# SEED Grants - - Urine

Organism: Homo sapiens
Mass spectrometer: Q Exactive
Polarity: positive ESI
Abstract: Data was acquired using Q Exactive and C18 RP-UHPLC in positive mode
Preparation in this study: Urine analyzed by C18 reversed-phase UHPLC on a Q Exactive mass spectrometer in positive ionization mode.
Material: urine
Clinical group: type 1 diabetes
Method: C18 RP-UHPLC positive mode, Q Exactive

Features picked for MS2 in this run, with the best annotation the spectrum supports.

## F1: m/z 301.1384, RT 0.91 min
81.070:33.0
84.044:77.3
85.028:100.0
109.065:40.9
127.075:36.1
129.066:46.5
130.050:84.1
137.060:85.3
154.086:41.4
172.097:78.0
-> Ion C13H21N2O6+, likely [M+H]+ of C13H20N2O6; structure open. Likely class: Carboxylic acids and derivatives. (p = 0.94).
Annotated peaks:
  81.070: C6H9+
  84.044: C4H6NO+
  85.028: C4H5O2+
  109.065: C7H9O+
  127.075: C7H11O2+
  129.066: C5H9N2O2+
  130.050: C5H8NO3+
  137.060: C8H9O2+
  154.086: C8H12NO2+
  172.097: C8H14NO3+

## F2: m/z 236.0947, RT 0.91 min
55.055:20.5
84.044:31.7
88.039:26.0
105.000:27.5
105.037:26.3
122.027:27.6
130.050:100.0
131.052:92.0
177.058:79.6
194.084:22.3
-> Ion C9H18NO4S+, likely [M+H]+ of C9H17NO4S; structure open. Likely class: Carboxylic acids and derivatives. (p = 0.99).
Possible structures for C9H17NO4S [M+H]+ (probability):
  2-acetamido-3-(4-hydroxybutan-2-ylsulfanyl)propanoic acid, CC(=O)NC(CSC(C)CCO)C(=O)O (0.12)
  CC(=O)NC(CSCC(C)CO)C(=O)O (0.05)
  other (0.83)
Annotated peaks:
  55.055: C4H7+
  84.044: C4H6NO+
  88.039: C3H6NO2+
  105.000: C3H5O2S+
  105.037: C4H9OS+
  122.027: C3H8NO2S+
  130.050: C5H8NO3+
  131.052: C6H11OS+
  177.058: C7H13O3S+ (loss of C2H5NO)
  194.084: C7H16NO3S+ (loss of C2H2O)

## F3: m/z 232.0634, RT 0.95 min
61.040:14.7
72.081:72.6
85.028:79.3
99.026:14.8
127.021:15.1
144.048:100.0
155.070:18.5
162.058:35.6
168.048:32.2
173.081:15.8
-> The ion is C9H14NO4S+. Likely class: Carboxylic acids and derivatives. (p = 0.93).
Possible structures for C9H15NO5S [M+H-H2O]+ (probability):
  CC(=O)NC(CSCC(C)C(=O)O)C(=O)O (0.07)
  CC(=O)NC(CSCCCC(=O)O)C(=O)O (in silico) (0.03)
  other (0.90)
Annotated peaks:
  72.081: C4H10N+
  85.028: C4H5O2+
  99.026: C5H7S+
  127.021: C6H7OS+
  144.048: C6H10NOS+ (loss of C3H4O3)
  155.070: C8H11O3+ (loss of CH3NOS)
  162.058: C6H12NO2S+ (loss of C3H2O2)
  168.048: C8H10NOS+ (loss of CH2O2 + H2O)
  173.081: C8H13O4+ (loss of CHNS)

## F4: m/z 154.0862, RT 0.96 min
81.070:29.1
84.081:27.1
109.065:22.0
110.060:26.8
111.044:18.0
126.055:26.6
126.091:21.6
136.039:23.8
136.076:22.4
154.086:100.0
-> Ion formula probably C8H12NO2+. (p = 0.87) May be an in-source fragment of F1.
Annotated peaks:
  81.070: C6H9+ (loss of C2H3NO2)
  84.081: C5H10N+ (loss of C3H2O2)
  109.065: C7H9O+ (loss of CH3NO)
  110.060: C6H8NO+ (loss of C2H4O)
  111.044: C6H7O2+ (loss of C2H5N)
  126.055: C6H8NO2+ (loss of C2H4)
  126.091: C7H12NO+ (loss of CO)
  136.076: C8H10NO+ (loss of H2O)
  154.086: C8H12NO2+ precursor

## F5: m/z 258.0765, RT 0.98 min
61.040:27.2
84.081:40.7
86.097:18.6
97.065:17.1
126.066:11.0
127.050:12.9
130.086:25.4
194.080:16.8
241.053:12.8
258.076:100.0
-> Ion C9H17NNaO4S+, likely [M+Na]+ of C9H17NO4S; structure open. Likely class: Carboxylic acids and derivatives. Another ion of the same compound would help confirm this. (p = 0.92).
Annotated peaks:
  84.081: C5H10N+
  86.097: C5H12N+
  97.065: C6H9O+
  130.086: C6H12NO2+
  258.076: C9H17NNaO4S+ precursor

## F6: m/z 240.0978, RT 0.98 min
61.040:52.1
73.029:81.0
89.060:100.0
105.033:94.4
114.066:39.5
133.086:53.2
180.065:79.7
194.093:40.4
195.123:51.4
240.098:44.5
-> Ion formula probably C10H14N3O4+. (p = 0.76).
Annotated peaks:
  73.029: C3H5O2+
  89.060: C4H9O2+
  105.033: C7H5O+
  114.066: C4H8N3O+
  180.065: C9H10NO3+ (loss of CH4N2O)
  194.093: C9H12N3O2+ (loss of CH2O2)
  240.098: C10H14N3O4+ precursor

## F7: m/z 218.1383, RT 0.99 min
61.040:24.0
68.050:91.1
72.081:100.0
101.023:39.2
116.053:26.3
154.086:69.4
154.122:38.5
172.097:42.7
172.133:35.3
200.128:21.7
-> The ion is C10H20NO4+. (p = 1.00).
Annotated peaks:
  68.050: C4H6N+
  72.081: C4H10N+
  101.023: C4H5O3+
  154.086: C8H12NO2+ (loss of C2H8O2)
  154.122: C9H16NO+ (loss of CH2O2 + H2O)
  172.097: C8H14NO3+ (loss of C2H6O)
  172.133: C9H18NO2+ (loss of CH2O2)
  200.128: C10H18NO3+ (loss of H2O)

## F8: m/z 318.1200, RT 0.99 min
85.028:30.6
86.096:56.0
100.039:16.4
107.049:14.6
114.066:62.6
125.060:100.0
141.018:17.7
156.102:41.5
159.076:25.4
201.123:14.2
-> The ion is C13H20NO8+. Likely class: Organooxygen compounds. (p = 1.00).
Annotated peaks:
  85.028: C4H5O2+
  107.049: C7H7O+
  125.060: C7H9O2+
  141.018: C6H5O4+
  156.102: C8H14NO2+

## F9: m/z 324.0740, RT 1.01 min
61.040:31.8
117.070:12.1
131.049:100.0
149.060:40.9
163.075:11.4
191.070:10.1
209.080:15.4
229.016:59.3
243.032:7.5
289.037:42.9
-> Ion C11H18NO8S+, likely [M+NH4]+ of C11H14O8S; structure open. (p = 0.93).
Possible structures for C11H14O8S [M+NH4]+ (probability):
  4-hydroxy-5-(4-hydroxy-3-sulfooxyphenyl)pentanoic acid, O=C(O)CCC(O)Cc1ccc(O)c(OS(=O)(=O)O)c1 (0.25)
  4-Hydroxy-5-(3',4'-dihydroxyphenyl)-valeric acid 4'-sulfate, O=C(O)CCC(O)Cc1ccc(OS(=O)(=O)O)c(O)c1 (0.07)
  4-hydroxy-5-(dihydroxyphenyl)-valeric acid-O-sulphate, O=C(CCC(O)Cc1ccc(O)c(O)c1)OS(=O)(=O)O (0.03)
  other (0.65)
Annotated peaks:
  117.070: C9H9+
  131.049: C9H7O+
  149.060: C9H9O2+
  163.075: C10H11O2+
  229.016: C9H9O5S+ (loss of C2H9NO3)
  243.032: C10H11O5S+ (loss of CH7NO3)
  289.037: C11H13O7S+ (loss of H2O + NH3)

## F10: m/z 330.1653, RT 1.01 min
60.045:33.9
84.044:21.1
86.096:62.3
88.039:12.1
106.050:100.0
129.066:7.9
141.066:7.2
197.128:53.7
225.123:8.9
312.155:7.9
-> The ion is C14H24N3O6+. Likely class: Carboxylic acids and derivatives. (p = 1.00).
Possible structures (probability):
  Glu-Leu-Ser, CC(C)CC(NC(=O)C(N)CCC(=O)O)C(=O)NC(CO)C(=O)O as [M+H-H2O]+ (0.12)
  CC(C)CC(NC(=O)C1CCC(=O)N1)C(=O)NC(CO)C(=O)O as [M+H]+ (in silico) (0.07)
  Glu-Ile-Ser, CCC(C)C(NC(=O)C(N)CCC(=O)O)C(=O)NC(CO)C(=O)O as [M+H-H2O]+ (0.04)
  other (0.77)
Annotated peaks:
  60.045: C2H6NO+
  84.044: C4H6NO+
  86.096: C5H12N+
  88.039: C3H6NO2+
  106.050: C3H8NO3+
  129.066: C5H9N2O2+
  141.066: C6H9N2O2+
  197.128: C10H17N2O2+
  225.123: C11H17N2O3+
  312.155: C14H22N3O5+ (loss of H2O)

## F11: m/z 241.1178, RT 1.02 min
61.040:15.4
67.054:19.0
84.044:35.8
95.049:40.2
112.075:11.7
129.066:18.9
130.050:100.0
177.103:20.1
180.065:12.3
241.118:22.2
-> [M+H]+ of C11H16N2O4; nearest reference CC=CC=CC(=O)NC(CCC(N)=O)C(=O)O, or a close isomer.
Annotated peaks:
  67.054: C5H7+
  84.044: C4H6NO+
  95.049: C6H7O+
  112.075: C6H10NO+
  129.066: C5H9N2O2+
  130.050: C5H8NO3+
  177.103: C10H13N2O+ (loss of CH2O2 + H2O)
  241.118: C11H17N2O4+ precursor

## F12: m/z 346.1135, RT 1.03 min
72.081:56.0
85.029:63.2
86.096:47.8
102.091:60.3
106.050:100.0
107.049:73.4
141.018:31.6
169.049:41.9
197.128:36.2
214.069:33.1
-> The ion is C14H20NO9+. (p = 0.97).
Annotated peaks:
  72.081: C4H10N+
  85.029: C4H5O2+
  86.096: C5H12N+
  102.091: C5H12NO+
  106.050: C3H8NO3+
  107.049: C7H7O+
  141.018: C6H5O4+
  169.049: C8H9O4+

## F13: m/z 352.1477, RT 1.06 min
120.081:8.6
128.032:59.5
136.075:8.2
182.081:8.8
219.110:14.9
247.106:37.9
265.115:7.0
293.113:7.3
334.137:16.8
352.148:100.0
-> Ion C14H23N3NaO6+, likely [M+Na]+ of C14H23N3O6; structure open. (p = 0.93).
Annotated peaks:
  120.081: C8H10N+
  128.032: C3H7NNaO3+
  136.075: C8H10NO+
  182.081: C9H12NO3+
  219.110: C10H16N2NaO2+
  247.106: C11H16N2NaO3+
  265.115: C11H18N2NaO4+ (loss of C3H5NO2)
  293.113: C14H17N2O5+ (loss of H6NNaO)
  334.137: C14H21N3NaO5+ (loss of H2O)
  352.148: C14H23N3NaO6+ precursor

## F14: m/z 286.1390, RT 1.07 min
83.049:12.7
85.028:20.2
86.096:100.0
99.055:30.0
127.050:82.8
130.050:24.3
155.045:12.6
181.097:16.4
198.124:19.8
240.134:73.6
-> The ion is C12H20N3O5+. Likely class: Carboxylic acids and derivatives. (p = 1.00).
Annotated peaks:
  83.049: C5H7O+
  85.028: C4H5O2+
  86.096: C5H12N+
  99.055: C4H7N2O+
  127.050: C5H7N2O2+
  130.050: C5H8NO3+
  155.045: C6H7N2O3+
  181.097: C9H13N2O2+
  198.124: C9H16N3O2+ (loss of C3H4O3)
  240.134: C11H18N3O3+ (loss of CH2O2)

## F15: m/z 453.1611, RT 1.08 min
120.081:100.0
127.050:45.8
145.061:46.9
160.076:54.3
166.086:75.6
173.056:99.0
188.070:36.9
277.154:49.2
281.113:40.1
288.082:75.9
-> Ion C19H25N4O9+, likely [M+H]+ of C19H24N4O9; structure open. (p = 0.98).
Possible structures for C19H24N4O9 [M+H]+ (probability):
  NCC(=O)NC(CC(=O)O)C(=O)NC(CC(=O)O)C(=O)NC(Cc1ccccc1)C(=O)O (in silico) (0.07)
  NC(CC(=O)O)C(=O)NCC(=O)NC(CC(=O)O)C(=O)NC(Cc1ccccc1)C(=O)O (in silico) (0.04)
  other (0.89)
Annotated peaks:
  120.081: C8H10N+
  127.050: C5H7N2O2+
  145.061: C5H9N2O3+
  160.076: C10H10NO+
  166.086: C9H12NO2+
  173.056: C6H9N2O4+
  188.070: C11H10NO2+
  277.154: C15H21N2O3+
  281.113: C13H17N2O5+
  288.082: C10H14N3O7+

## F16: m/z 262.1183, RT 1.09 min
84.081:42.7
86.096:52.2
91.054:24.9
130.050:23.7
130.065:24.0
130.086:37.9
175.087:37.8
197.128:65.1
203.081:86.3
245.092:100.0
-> The ion is C13H16N3O3+. (p = 0.98).
Annotated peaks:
  84.081: C5H10N+
  86.096: C5H12N+
  91.054: C7H7+
  130.050: C5H8NO3+
  130.065: C9H8N+
  130.086: C6H12NO2+
  175.087: C10H11N2O+ (loss of C3H5NO2)
  203.081: C11H11N2O2+ (loss of C2H5NO)
  245.092: C13H13N2O3+ (loss of NH3)

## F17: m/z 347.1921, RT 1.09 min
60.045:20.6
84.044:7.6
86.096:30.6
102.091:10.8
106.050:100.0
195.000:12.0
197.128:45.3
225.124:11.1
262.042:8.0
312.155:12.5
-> Ion C14H27N4O6+, likely [M+NH4]+ of C14H23N3O6; structure open. (p = 0.99).
Possible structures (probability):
  Gln-Ile-Ser, CCC(C)C(NC(=O)C(N)CCC(N)=O)C(=O)NC(CO)C(=O)O as [M+H]+ (0.05)
  Gln-Leu-Ser, CC(C)CC(NC(=O)C(N)CCC(N)=O)C(=O)NC(CO)C(=O)O as [M+H]+ (0.05)
  CC(C)CC(NC(=O)C1CCC(=O)N1)C(=O)NC(CO)C(=O)O as [M+NH4]+ (in silico) (0.04)
  other (0.86)
Annotated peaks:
  60.045: C2H6NO+
  84.044: C4H6NO+
  86.096: C5H12N+
  102.091: C5H12NO+
  106.050: C3H8NO3+
  197.128: C10H17N2O2+
  225.124: C11H17N2O3+
  312.155: C14H22N3O5+ (loss of H2O + NH3)

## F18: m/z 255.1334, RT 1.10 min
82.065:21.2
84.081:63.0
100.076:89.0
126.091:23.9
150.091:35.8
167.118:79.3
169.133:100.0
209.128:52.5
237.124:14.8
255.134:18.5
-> Ion C12H19N2O4+, likely [M+H]+ of C12H18N2O4; structure open. Likely class: Carboxylic acids and derivatives. (p = 0.80).
Possible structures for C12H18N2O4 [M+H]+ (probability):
  CC#CC(=O)NCCCCC(NC(C)=O)C(=O)O (in silico) (0.10)
  2-acetamido-6-(5-oxo-2H-pyrrol-1-yl)hexanoic acid, CC(=O)NC(CCCCN1CC=CC1=O)C(=O)O (0.07)
  other (0.83)
Annotated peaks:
  82.065: C5H8N+
  84.081: C5H10N+
  100.076: C5H10NO+
  126.091: C7H12NO+
  150.091: C9H12NO+
  167.118: C9H15N2O+ (loss of C3H4O3)
  169.133: C9H17N2O+ (loss of C3H2O3)
  209.128: C11H17N2O2+ (loss of CH2O2)
  237.124: C12H17N2O3+ (loss of H2O)
  255.134: C12H19N2O4+ precursor

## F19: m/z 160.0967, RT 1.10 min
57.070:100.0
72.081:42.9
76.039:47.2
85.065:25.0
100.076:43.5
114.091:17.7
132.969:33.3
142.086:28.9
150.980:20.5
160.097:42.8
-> Ion C7H14NO3+, likely [M+H]+ of C7H13NO3; structure open. (p = 0.97).
Possible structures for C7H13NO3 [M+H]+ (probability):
  Gly-C5:0, CCCCC(=O)NCC(=O)O (0.08)
  Isovalerylglycine, CC(C)CC(=O)NCC(=O)O (0.04)
  2-methylbutyrylglycine, CCC(C)C(=O)NCC(=O)O (0.03)
  other (0.85)
Annotated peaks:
  57.070: C4H9+
  72.081: C4H10N+ (loss of C3H4O3)
  76.039: C2H6NO2+ (loss of C5H8O)
  85.065: C5H9O+ (loss of C2H5NO2)
  100.076: C5H10NO+ (loss of C2H4O2)
  114.091: C6H12NO+ (loss of CH2O2)
  142.086: C7H12NO2+ (loss of H2O)
  160.097: C7H14NO3+ precursor

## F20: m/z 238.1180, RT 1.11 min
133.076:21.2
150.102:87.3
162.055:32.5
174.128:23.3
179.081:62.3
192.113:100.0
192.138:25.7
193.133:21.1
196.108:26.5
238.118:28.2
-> Ion C11H16N3O3+, likely [M+H]+ of C11H15N3O3; structure open. (p = 0.77).
Annotated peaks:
  133.076: C8H9N2+
  150.102: C8H12N3+ (loss of C3H4O3)
  162.055: C9H8NO2+ (loss of C2H8N2O)
  179.081: C9H11N2O2+ (loss of C2H5NO)
  192.113: C10H14N3O+ (loss of CH2O2)
  196.108: C9H14N3O2+ (loss of C2H2O)
  238.118: C11H16N3O3+ precursor

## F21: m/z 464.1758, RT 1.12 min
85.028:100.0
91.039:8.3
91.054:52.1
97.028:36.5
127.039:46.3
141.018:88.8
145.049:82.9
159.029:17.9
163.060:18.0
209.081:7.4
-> Ion C19H30NO12+, likely [M+NH4]+ of C19H26O12; structure open. Likely class: Organooxygen compounds. (p = 0.99).
Annotated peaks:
  85.028: C4H5O2+
  91.039: C3H7O3+
  91.054: C7H7+
  97.028: C5H5O2+
  127.039: C6H7O3+
  141.018: C6H5O4+
  145.049: C6H9O4+
  159.029: C6H7O5+
  163.060: C6H11O5+
  209.081: C11H13O4+

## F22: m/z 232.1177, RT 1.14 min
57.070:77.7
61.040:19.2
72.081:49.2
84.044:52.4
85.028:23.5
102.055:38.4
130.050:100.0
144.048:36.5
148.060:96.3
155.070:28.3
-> Ion C10H18NO5+, likely [M+H]+ of C10H17NO5; structure open. Likely class: Carboxylic acids and derivatives. (p = 0.97).
Possible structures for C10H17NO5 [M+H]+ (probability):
  CC(C)CC(=O)NC(CCC(=O)O)C(=O)O (0.18)
  2-(2-methylbutanoylamino)pentanedioic acid, CCC(C)C(=O)NC(CCC(=O)O)C(=O)O (0.10)
  other (0.72)
Annotated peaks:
  57.070: C4H9+
  72.081: C4H10N+
  84.044: C4H6NO+
  85.028: C4H5O2+
  102.055: C4H8NO2+
  130.050: C5H8NO3+
  148.060: C5H10NO4+ (loss of C5H8O)
  155.070: C8H11O3+ (loss of C2H7NO2)

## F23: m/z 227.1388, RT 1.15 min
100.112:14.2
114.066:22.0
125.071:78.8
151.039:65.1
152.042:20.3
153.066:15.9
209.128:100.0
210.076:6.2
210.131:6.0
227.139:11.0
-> Ion C11H19N2O3+, likely [M+H]+ of C11H18N2O3; structure open. (p = 0.93).
Possible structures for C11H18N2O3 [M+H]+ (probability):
  cyclo(2-Hydroxy-Pro-Leu), CC(C)CC1NC(=O)C2(O)CCCN2C1=O (0.08)
  Cyclo-(L-Pro-4-OH-Leu), CC(C)(O)CC1NC(=O)C2CCCN2C1=O (0.06)
  other (0.86)
Annotated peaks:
  100.112: C6H14N+
  125.071: C6H9N2O+
  153.066: C7H9N2O2+ (loss of C4H10O)
  209.128: C11H17N2O2+ (loss of H2O)
  227.139: C11H19N2O3+ precursor

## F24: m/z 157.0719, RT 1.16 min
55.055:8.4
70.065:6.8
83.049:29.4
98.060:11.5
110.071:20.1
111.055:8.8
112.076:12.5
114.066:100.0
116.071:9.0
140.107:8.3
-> The ion is C5H9N4O2+. (p = 1.00).
Annotated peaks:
  70.065: C4H8N+ (loss of CHN3O2)
  114.066: C4H8N3O+ (loss of HNCO)

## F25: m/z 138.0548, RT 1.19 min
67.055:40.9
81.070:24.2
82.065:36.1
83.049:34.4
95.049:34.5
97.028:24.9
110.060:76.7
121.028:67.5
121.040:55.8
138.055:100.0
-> The ion is C7H8NO2+. (p = 0.98).
Annotated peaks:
  67.055: C5H7+ (loss of C2HNO2)
  82.065: C5H8N+ (loss of C2O2)
  83.049: C5H7O+ (loss of C2HNO)
  95.049: C6H7O+ (loss of HNCO)
  97.028: C5H5O2+ (loss of C2H3N)
  110.060: C6H8NO+ (loss of CO)
  121.028: C7H5O2+ (loss of NH3)
  138.055: C7H8NO2+ precursor

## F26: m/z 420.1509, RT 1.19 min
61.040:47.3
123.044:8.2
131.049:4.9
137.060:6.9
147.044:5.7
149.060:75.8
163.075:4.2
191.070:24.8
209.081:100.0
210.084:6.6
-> Ion C17H26NO11+, likely [M+NH4]+ of C17H22O11; structure open. (p = 0.95).
Possible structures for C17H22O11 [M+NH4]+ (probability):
  O=C(CCC(O)Cc1ccc(O)c(O)c1)OC1OC(C(=O)O)C(O)C(O)C1O (0.18)
  O=C(CCC(O)Cc1cc(O)cc(O)c1)OC1OC(C(=O)O)C(O)C(O)C1O (0.04)
  other (0.78)
Annotated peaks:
  123.044: C7H7O2+
  131.049: C9H7O+
  137.060: C8H9O2+
  147.044: C9H7O2+
  149.060: C9H9O2+
  163.075: C10H11O2+
  191.070: C11H11O3+
  209.081: C11H13O4+

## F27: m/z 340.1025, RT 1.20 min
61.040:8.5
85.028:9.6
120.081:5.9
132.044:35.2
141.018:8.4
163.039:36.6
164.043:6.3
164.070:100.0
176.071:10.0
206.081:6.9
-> Ion C15H18NO8+, likely [M+H]+ of C15H17NO8; structure open. (p = 0.98).
Annotated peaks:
  85.028: C4H5O2+
  120.081: C8H10N+
  132.044: C8H6NO+
  141.018: C6H5O4+
  163.039: C9H7O3+
  164.070: C9H10NO2+
  176.071: C10H10NO2+
  206.081: C11H12NO3+

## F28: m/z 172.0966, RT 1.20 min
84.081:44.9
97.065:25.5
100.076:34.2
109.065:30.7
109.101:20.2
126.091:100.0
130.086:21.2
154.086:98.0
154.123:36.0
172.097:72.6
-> Ion C8H14NO3+, likely [M+H]+ of C8H13NO3; structure open. (p = 0.86).
Annotated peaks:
  84.081: C5H10N+ (loss of C3H4O3)
  97.065: C6H9O+ (loss of C2H5NO2)
  100.076: C5H10NO+ (loss of C3H4O2)
  109.065: C7H9O+ (loss of CH5NO2)
  126.091: C7H12NO+ (loss of CH2O2)
  130.086: C6H12NO2+ (loss of C2H2O)
  154.086: C8H12NO2+ (loss of H2O)
  172.097: C8H14NO3+ precursor

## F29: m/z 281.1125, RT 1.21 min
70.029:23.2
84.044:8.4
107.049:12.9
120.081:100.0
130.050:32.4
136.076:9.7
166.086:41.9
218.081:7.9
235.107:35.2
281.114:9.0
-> Ion C13H17N2O5+, likely [M+H]+ of C13H16N2O5; structure open. Likely class: Carboxylic acids and derivatives. (p = 0.92).
Possible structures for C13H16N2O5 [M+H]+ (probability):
  3-hydroxyphenylacetoylglutamine, NC(=O)CCC(NC(=O)Cc1cccc(O)c1)C(=O)O (0.10)
  NC(=O)CCC(NC(=O)Cc1ccc(O)cc1)C(=O)O (in silico) (0.06)
  other (0.84)
Annotated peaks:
  70.029: C3H4NO+
  84.044: C4H6NO+
  107.049: C7H7O+
  120.081: C8H10N+
  130.050: C5H8NO3+
  136.076: C8H10NO+
  166.086: C9H12NO2+
  218.081: C12H12NO3+ (loss of CH5NO2)
  235.107: C12H15N2O3+ (loss of CH2O2)
  281.114: C13H17N2O5+ precursor

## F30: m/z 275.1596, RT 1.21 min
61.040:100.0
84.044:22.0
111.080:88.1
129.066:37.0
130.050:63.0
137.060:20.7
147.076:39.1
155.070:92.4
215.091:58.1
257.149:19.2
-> Ion C12H23N2O5+, likely [M+H]+ of C12H22N2O5; structure open. Likely class: Carboxylic acids and derivatives. (p = 0.97).
Possible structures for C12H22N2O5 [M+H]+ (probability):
  N(2)-(3-hydroxy-3-methylhexanoyl)-glutamine, CCCC(C)(O)CC(=O)NC(CCC(N)=O)C(=O)O (0.06)
  5-amino-2-(3-hydroxyheptanoylamino)-5-oxopentanoic acid, CCCCC(O)CC(=O)NC(CCC(N)=O)C(=O)O (in silico) (0.04)
  other (0.90)
Annotated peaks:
  84.044: C4H6NO+
  111.080: C7H11O+
  129.066: C5H9N2O2+
  130.050: C5H8NO3+
  137.060: C8H9O2+
  147.076: C5H11N2O3+
  155.070: C8H11O3+
  215.091: C10H15O5+ (loss of C2H8N2)
  257.149: C12H21N2O4+ (loss of H2O)

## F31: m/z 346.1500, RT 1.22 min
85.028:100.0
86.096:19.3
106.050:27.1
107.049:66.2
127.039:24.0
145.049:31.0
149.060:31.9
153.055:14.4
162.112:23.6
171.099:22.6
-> The ion is C15H24NO8+. (p = 0.98).
Annotated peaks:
  85.028: C4H5O2+
  107.049: C7H7O+
  127.039: C6H7O3+
  145.049: C6H9O4+
  149.060: C9H9O2+
  153.055: C8H9O3+
  162.112: C7H16NO3+

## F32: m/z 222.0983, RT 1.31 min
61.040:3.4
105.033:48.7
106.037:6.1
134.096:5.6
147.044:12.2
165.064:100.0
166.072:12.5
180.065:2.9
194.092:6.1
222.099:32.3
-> The ion is C9H12N5O2+. Likely class: Pteridines and derivatives. (p = 0.93).
Annotated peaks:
  165.064: C6H7N5O+•
  166.072: C6H8N5O+ (loss of C3H4O)
  222.099: C9H12N5O2+ precursor

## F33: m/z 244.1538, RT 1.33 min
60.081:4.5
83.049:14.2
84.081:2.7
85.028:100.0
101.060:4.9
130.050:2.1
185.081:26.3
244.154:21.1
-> The ion is C12H22NO4+. Likely class: Fatty Acyls. (p = 1.00).
Annotated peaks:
  60.081: C3H10N+
  83.049: C5H7O+
  85.028: C4H5O2+
  101.060: C5H9O2+
  185.081: C9H13O4+ (loss of C3H9N)
  244.154: C12H22NO4+ precursor

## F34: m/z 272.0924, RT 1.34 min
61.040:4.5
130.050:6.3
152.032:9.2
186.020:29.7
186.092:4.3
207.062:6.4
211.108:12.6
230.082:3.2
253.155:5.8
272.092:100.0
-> Ion C10H19NNaO4S+, likely [M+Na]+ of C10H19NO4S; structure open. Likely class: Carboxylic acids and derivatives. (p = 0.90).
Possible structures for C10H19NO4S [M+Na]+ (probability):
  N-acetylfelinine*, CC(=O)NC(CSC(C)(C)CCO)C(=O)O (0.35)
  CCCCC(O)SCC(NC(C)=O)C(=O)O (in silico) (0.04)
  other (0.61)
Annotated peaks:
  130.050: C5H8NO3+
  152.032: C5H7NNaO3+
  186.020: C5H9NNaO3S+ (loss of C5H10O)
  186.092: C7H17NNaOS+ (loss of C3H2O3)
  230.082: C8H17NNaO3S+ (loss of C2H2O)
  272.092: C10H19NNaO4S+ precursor

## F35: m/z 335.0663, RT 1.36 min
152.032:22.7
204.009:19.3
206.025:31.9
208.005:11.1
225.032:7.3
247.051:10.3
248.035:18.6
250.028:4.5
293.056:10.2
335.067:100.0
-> Ion C13H16N2NaO5S+, likely [M+Na]+ of C13H16N2O5S; structure open. Likely class: Carboxylic acids and derivatives. (p = 0.96).
Possible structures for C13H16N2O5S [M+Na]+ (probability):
  Acetaminophen mercapturate, CC(=O)Nc1ccc(O)c(SCC(NC(C)=O)C(=O)O)c1 (0.45)
  other (0.55)
Annotated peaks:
  152.032: C5H7NNaO3+
  204.009: C8H7NNaO2S+
  206.025: C8H9NNaO2S+
  208.005: C9H6NO3S+
  225.032: C9H9N2O3S+
  247.051: C10H12N2NaO2S+ (loss of C3H4O3)
  248.035: C10H11NNaO3S+ (loss of C3H5NO2)
  250.028: C10H11NaO4S+•
  293.056: C11H14N2NaO4S+ (loss of C2H2O)
  335.067: C13H16N2NaO5S+ precursor

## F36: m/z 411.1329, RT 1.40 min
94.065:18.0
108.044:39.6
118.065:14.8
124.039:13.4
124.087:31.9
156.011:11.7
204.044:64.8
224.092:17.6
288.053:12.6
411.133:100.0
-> Ion C17H23N4O6S+, likely [M+H]+ of C17H22N4O6S; structure open. Likely class: Benzene and substituted derivatives. (p = 0.96).
Possible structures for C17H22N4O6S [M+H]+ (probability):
  Cc1cc(C)nc(NS(=O)(=O)c2ccc(NC3OCC(O)C(O)C3O)cc2)n1 (in silico) (0.22)
  other (0.78)
Annotated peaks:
  94.065: C6H8N+
  108.044: C6H6NO+
  118.065: C8H8N+
  124.039: C6H6NO2+
  124.087: C6H10N3+
  156.011: C6H6NO2S+
  224.092: C11H14NO4+
  288.053: C11H14NO6S+
  411.133: C17H23N4O6S+ precursor

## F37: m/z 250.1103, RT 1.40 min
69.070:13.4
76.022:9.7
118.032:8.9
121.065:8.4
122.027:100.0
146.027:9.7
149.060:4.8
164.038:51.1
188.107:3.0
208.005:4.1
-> Ion C10H20NO4S+, likely [M+H]+ of C10H19NO4S; structure open. Likely class: Carboxylic acids and derivatives. (p = 0.72).
Possible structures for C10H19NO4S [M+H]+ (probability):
  N-acetylfelinine*, CC(=O)NC(CSC(C)(C)CCO)C(=O)O (0.18)
  other (0.82)
Annotated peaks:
  69.070: C5H9+
  76.022: C2H6NS+
  118.032: C4H8NOS+
  121.065: C8H9O+
  122.027: C3H8NO2S+
  146.027: C5H8NO2S+
  149.060: C9H9O2+
  164.038: C5H10NO3S+ (loss of C5H10O)

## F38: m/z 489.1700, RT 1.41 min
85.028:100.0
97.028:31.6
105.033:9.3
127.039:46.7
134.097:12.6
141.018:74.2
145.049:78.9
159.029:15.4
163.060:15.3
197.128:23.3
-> Ion C20H29N2O12+, likely [M+NH4]+ of C20H25NO12; structure open. Likely class: Organooxygen compounds. (p = 0.98).
Annotated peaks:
  85.028: C4H5O2+
  97.028: C5H5O2+
  105.033: C7H5O+
  127.039: C6H7O3+
  134.097: C9H12N+
  141.018: C6H5O4+
  145.049: C6H9O4+
  159.029: C6H7O5+
  163.060: C6H11O5+
  197.128: C10H17N2O2+
